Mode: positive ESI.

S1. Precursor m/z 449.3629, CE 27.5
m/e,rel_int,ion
55.055,3.3,
67.055,6.3,C5H7+
81.071,5.3,C6H9+
95.086,10.4,C7H11+
105.070,3.2,
111.044,4.5,C6H7O2+
123.081,12.1,C8H11O+
135.081,8.0,C9H11O+
145.101,3.4,
151.076,96.2,C9H11O2+
163.112,5.1,C11H15O+
173.096,3.5,
176.084,6.4,
177.091,23.3,C11H13O2+
191.107,100.0,C12H15O2+
205.123,42.8,C13H17O2+
431.354,4.2,
Which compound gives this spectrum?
C28H49O4+; most likely C28H48O4 as [M+H]+. No structure assigned. Confidence 0.94.

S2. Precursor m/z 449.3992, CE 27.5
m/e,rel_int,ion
55.055,18.6,C4H7+
57.071,18.4,C4H9+
67.055,14.9,C5H7+
69.071,24.9,C5H9+
71.086,15.3,C5H11+
79.055,5.6,C6H7+
81.071,14.5,C6H9+
83.086,18.9,C6H11+
85.102,5.4,C6H13+
91.055,8.0,C7H7+
93.071,10.7,C7H9+
95.086,20.3,C7H11+
97.102,23.4,C7H13+
105.070,6.4,C8H9+
107.086,5.6,C8H11+
109.065,7.3,C7H9O+
109.102,13.9,C8H13+
111.081,12.6,C7H11O+
119.086,15.3,C9H11+
121.065,5.2,C8H9O+
121.102,6.9,C9H13+
123.044,7.0,C7H7O2+
123.117,8.6,C9H15+
133.102,5.2,C10H13+
135.117,5.3,C10H15+
137.096,16.9,C9H13O+
139.076,34.2,C8H11O2+
151.112,7.5,C10H15O+
165.091,7.2,C10H13O2+
165.128,7.3,C11H17O+
179.143,8.2,C12H19O+
193.160,5.8,
347.294,4.9,C23H39O2+
403.393,32.6,C28H51O+ (loss of CH2O2)
431.389,100.0,C29H51O2+ (loss of H2O)
449.399,88.1,C29H53O3+ precursor
What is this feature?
The ion is C29H53O3+. Confidence 0.91.

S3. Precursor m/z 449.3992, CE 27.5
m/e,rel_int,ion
55.055,21.4,C4H7+
57.071,16.8,C4H9+
67.055,10.0,C5H7+
69.071,23.4,C5H9+
71.086,11.6,C5H11+
81.071,15.4,C6H9+
83.086,19.5,C6H11+
85.102,5.7,C6H13+
91.055,8.0,C7H7+
93.070,12.6,C7H9+
95.086,16.4,C7H11+
97.102,22.9,C7H13+
105.070,6.7,C8H9+
107.086,5.9,C8H11+
109.102,16.7,C8H13+
111.081,11.6,C7H11O+
111.117,5.6,C8H15+
119.086,16.0,C9H11+
121.065,6.8,C8H9O+
121.101,6.4,C9H13+
123.045,8.3,C7H7O2+
123.081,6.4,C8H11O+
123.117,8.1,C9H15+
133.101,6.6,C10H13+
135.117,8.2,C10H15+
137.096,18.6,C9H13O+
139.075,34.1,C8H11O2+
147.081,5.2,C10H11O+
151.112,10.5,C10H15O+
165.091,11.8,C10H13O2+
165.128,6.1,C11H17O+
179.143,8.3,C12H19O+
347.295,4.9,C23H39O2+
403.394,28.3,C28H51O+ (loss of CH2O2)
431.389,87.9,C29H51O2+ (loss of H2O)
449.399,100.0,C29H53O3+ precursor
Best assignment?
The ion is C29H53O3+. Confidence 0.91.

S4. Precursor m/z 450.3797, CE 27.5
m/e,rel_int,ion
57.071,100.0,C4H9+
59.050,40.6,C3H7O+
71.086,67.5,C5H11+
85.102,61.7,C6H13+
87.045,32.4,C4H7O2+
97.102,4.8,C7H13+
99.117,14.8,C7H15+
101.096,3.8,
113.133,4.8,C8H17+
117.091,15.9,C6H13O2+
155.179,4.8,C11H23+
213.221,8.8,C14H29O+
271.262,6.2,
What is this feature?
C24H52NO6+; most likely C24H48O6 as [M+NH4]+. No structure assigned. Class: Organooxygen compounds. Confidence 0.92.

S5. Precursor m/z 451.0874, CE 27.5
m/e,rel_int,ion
57.034,5.7,
73.029,13.0,C3H5O2+
153.018,13.3,C7H5O4+
165.019,3.5,C8H5O4+
217.050,4.6,C12H9O4+
245.044,5.6,C13H9O5+
273.039,4.6,C14H9O6+
319.045,100.0,C15H11O8+
Best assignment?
Myricetin-3-O-xyloside, C20H18O12, [M+H]+, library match (level 2). SMILES O=c1c(OC2OCC(O)C(O)C2O)c(-c2cc(O)c(O)c(O)c2)oc2cc(O)cc(O)c12 Isomers are not excluded.

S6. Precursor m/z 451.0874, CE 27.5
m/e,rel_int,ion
79.019,4.8,C5H3O+
111.045,4.1,C6H7O2+
143.034,6.4,C6H7O4+
153.018,100.0,C7H5O4+
207.029,5.4,C10H7O5+
219.065,3.1,
281.066,3.6,
Identity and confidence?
The ion is C20H19O12+. Confidence 1.00.

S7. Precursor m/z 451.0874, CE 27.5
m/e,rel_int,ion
79.019,5.0,C5H3O+
143.034,6.0,C6H7O4+
153.018,100.0,C7H5O4+
Which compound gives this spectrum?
The ion is C20H19O12+. Class: Benzene and substituted derivatives. Confidence 1.00.

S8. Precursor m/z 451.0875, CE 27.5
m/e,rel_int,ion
57.034,3.6,
73.029,5.2,C3H5O2+
85.029,3.1,
153.018,14.6,C7H5O4+
165.019,3.4,C8H5O4+
217.050,4.1,C12H9O4+
245.045,5.3,C13H9O5+
273.039,4.3,C14H9O6+
319.045,100.0,C15H11O8+
Annotation?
Neutral formula C20H18O12 ([M+H]+); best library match Myricetin-3-O-xyloside, SMILES O=c1c(OC2OCC(O)C(O)C2O)c(-c2cc(O)c(O)c(O)c2)oc2cc(O)cc(O)c12. Stereochemistry is not determined.

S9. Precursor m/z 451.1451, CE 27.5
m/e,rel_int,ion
69.034,3.4,
97.029,3.4,
109.029,4.6,C6H5O2+
124.040,3.3,
125.024,3.7,
127.039,6.0,C6H7O3+
143.034,3.9,
151.076,4.1,C9H11O2+
152.078,3.3,
153.018,100.0,C7H5O4+
171.029,9.8,C7H7O5+
297.061,3.4,
315.071,14.2,C13H15O9+
What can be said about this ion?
C18H27O13+; most likely C18H26O13 as [M+H]+. No structure assigned. Confidence 0.98.
Ranked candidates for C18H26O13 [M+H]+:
  CC(O)(CO)C(O)COC1OC(COC(=O)c2cc(O)c(O)c(O)c2)C(O)C(O)C1O (12%)
  CC(O)(COC1OC(COC(=O)c2cc(O)c(O)c(O)c2)C(O)C(O)C1O)C(O)CO (in silico) (6%)
  something else (82%)

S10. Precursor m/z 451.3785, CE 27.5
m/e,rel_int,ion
55.055,33.0,C4H7+
57.071,38.6,C4H9+
67.055,18.2,C5H7+
69.071,57.1,C5H9+
71.086,27.6,C5H11+
79.055,12.2,C6H7+
81.071,30.9,C6H9+
83.086,30.9,C6H11+
85.102,10.1,C6H13+
89.060,15.5,
91.055,13.8,C7H7+
93.071,24.6,C7H9+
95.050,14.9,C6H7O+
95.086,29.5,C7H11+
97.066,11.0,C6H9O+
97.102,29.5,C7H13+
107.086,15.0,C8H11+
109.065,11.0,C7H9O+
109.102,17.9,C8H13+
111.117,14.3,C8H15+
119.049,14.2,C8H7O+
121.065,67.7,C8H9O+
121.102,8.1,C9H13+
123.045,12.5,C7H7O2+
123.081,16.1,C8H11O+
133.101,7.7,C10H13+
135.081,8.5,C9H11O+
135.117,7.3,C10H15+
137.060,40.8,C8H9O2+
139.076,23.1,C8H11O2+
141.055,8.9,C7H9O3+
155.071,65.5,C8H11O3+
167.070,40.7,C9H11O3+
405.372,18.5,
433.367,13.0,C28H49O3+ (loss of H2O)
451.379,100.0,C28H51O4+ precursor
Annotation?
The ion is C28H51O4+. Confidence 0.99.

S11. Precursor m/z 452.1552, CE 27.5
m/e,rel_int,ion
69.034,6.7,C4H5O+
81.034,3.3,
85.029,13.7,C4H5O2+
91.055,18.9,C7H7+
97.029,5.1,C5H5O2+
119.049,5.9,C8H7O+
121.065,36.5,C8H9O+
127.039,3.6,
139.039,3.7,
147.044,13.0,C9H7O2+
153.018,100.0,C7H5O4+
154.022,4.4,
165.055,76.6,C9H9O3+
273.076,66.6,C15H13O5+
290.103,28.8,C15H16NO5+
315.070,7.2,
416.136,3.2,
434.145,4.1,C21H24NO9+ (loss of H2O)
452.157,4.6,C21H26NO10+ precursor
Which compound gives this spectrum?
C21H26NO10+; most likely C21H25NO10 as [M+H]+. No structure assigned. Confidence 0.97.

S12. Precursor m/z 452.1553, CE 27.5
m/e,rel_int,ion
85.029,5.7,C4H5O2+
91.055,7.4,C7H7+
93.070,7.8,C7H9+
97.029,3.1,
103.055,4.8,C8H7+
121.065,100.0,C8H9O+
138.091,17.7,C8H12NO+
153.018,55.2,C7H5O4+
165.055,10.7,C9H9O3+
273.076,4.3,C15H13O5+
290.102,39.5,C15H16NO5+
434.145,4.7,C21H24NO9+ (loss of H2O)
452.156,23.1,C21H26NO10+ precursor
What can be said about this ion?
The ion is C21H26NO10+. Confidence 1.00.

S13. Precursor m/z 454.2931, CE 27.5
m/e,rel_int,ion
57.034,4.5,C3H5O+
57.071,22.1,C4H9+
62.061,24.9,C2H8NO+
67.055,4.3,C5H7+
71.086,15.9,C5H11+
81.071,4.5,C6H9+
83.086,3.7,
85.102,8.3,C6H13+
95.086,9.5,C7H11+
98.985,5.6,H4O4P+
109.101,3.5,
155.010,6.6,C3H8O5P+
282.279,13.4,C18H36NO+
313.274,100.0,C19H37O3+
393.238,4.5,
Identity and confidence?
Level 3: LPE 16:0 | C21H44NO7P | [M+H]+.

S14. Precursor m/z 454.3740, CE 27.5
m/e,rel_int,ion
57.071,99.8,C4H9+
59.050,17.1,C3H7O+
69.071,4.6,C5H9+
71.086,100.0,C5H11+
83.086,3.3,
85.102,98.2,C6H13+
87.045,3.1,
89.060,74.8,C4H9O2+
99.117,10.7,C7H15+
103.076,6.7,C5H11O2+
133.086,75.4,C6H13O3+
141.164,10.8,C10H21+
177.112,14.2,C8H17O4+
199.206,8.5,C13H27O+
221.139,6.5,C10H21O5+
239.149,28.3,C10H23O6+
243.232,4.6,C15H31O2+
279.181,4.4,
283.176,6.6,C12H27O7+
437.347,9.2,C23H49O7+ (loss of NH3)
Identity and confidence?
C23H52NO7+; most likely C23H48O7 as [M+NH4]+. No structure assigned. Class: Organooxygen compounds. Confidence 0.99.
Ranked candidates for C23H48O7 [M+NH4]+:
  CCCCCCCCCCOCC(C)OCCOCCOCCOCCOCCO (in silico) (17%)
  something else (83%)

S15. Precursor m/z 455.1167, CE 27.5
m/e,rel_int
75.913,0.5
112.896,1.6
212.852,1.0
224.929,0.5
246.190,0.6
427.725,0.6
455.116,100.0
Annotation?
No annotation.

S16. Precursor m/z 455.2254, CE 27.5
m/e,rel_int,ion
81.071,3.1,
139.039,5.6,C7H7O3+
293.173,100.0,C15H26NaO4+
455.226,74.2,C21H36NaO9+ precursor
Which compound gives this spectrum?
C21H36NaO9+; most likely C21H36O9 as [M+Na]+. No structure assigned. Confidence 0.97.

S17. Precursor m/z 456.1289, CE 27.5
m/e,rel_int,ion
111.044,6.2,C6H7O2+
123.044,8.9,C7H7O2+
139.039,100.0,C7H7O3+
151.039,6.0,C8H7O3+
163.039,23.0,C9H7O3+
212.071,7.0,C13H10NO2+
216.065,3.3,
217.073,3.5,
229.073,4.7,
230.081,21.8,C13H12NO3+
240.065,16.2,C14H10NO3+
244.061,8.9,C13H10NO4+
256.060,10.6,C14H10NO4+
258.076,9.8,C14H12NO4+
259.084,18.3,C14H13NO4+•
268.060,15.3,C15H10NO4+
276.086,5.4,
286.071,9.2,C15H12NO5+
298.072,4.1,C16H12NO5+
300.087,4.2,C16H14NO5+
318.098,17.9,C16H16NO6+
378.096,4.0,
406.092,3.4,
424.104,3.2,
456.129,32.5,C23H22NO9+ precursor
What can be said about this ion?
Tentative composition C23H22NO9+. Confidence 0.66.

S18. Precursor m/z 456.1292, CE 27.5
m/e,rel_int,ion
111.045,6.1,C6H7O2+
123.044,5.2,C7H7O2+
139.039,100.0,C7H7O3+
151.039,4.0,C8H7O3+
163.039,14.5,C9H7O3+
212.071,6.9,C13H10NO2+
216.065,3.5,
229.074,3.7,
230.081,23.2,C13H12NO3+
240.066,16.4,C14H10NO3+
244.060,4.6,C13H10NO4+
256.061,6.2,C14H10NO4+
258.076,9.5,C14H12NO4+
259.084,21.2,C14H13NO4+•
268.060,13.5,C15H10NO4+
286.071,8.9,C15H12NO5+
318.097,14.6,C16H16NO6+
378.097,5.7,C21H16NO6+ (loss of C2H6O3)
397.116,5.2,
406.092,3.4,
456.129,44.2,C23H22NO9+ precursor
Which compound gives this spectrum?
Tentative composition C23H22NO9+. Confidence 0.66.

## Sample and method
Species named by the depositors: Calliandra haematocephala
Acquired on: Q Exactive
Study: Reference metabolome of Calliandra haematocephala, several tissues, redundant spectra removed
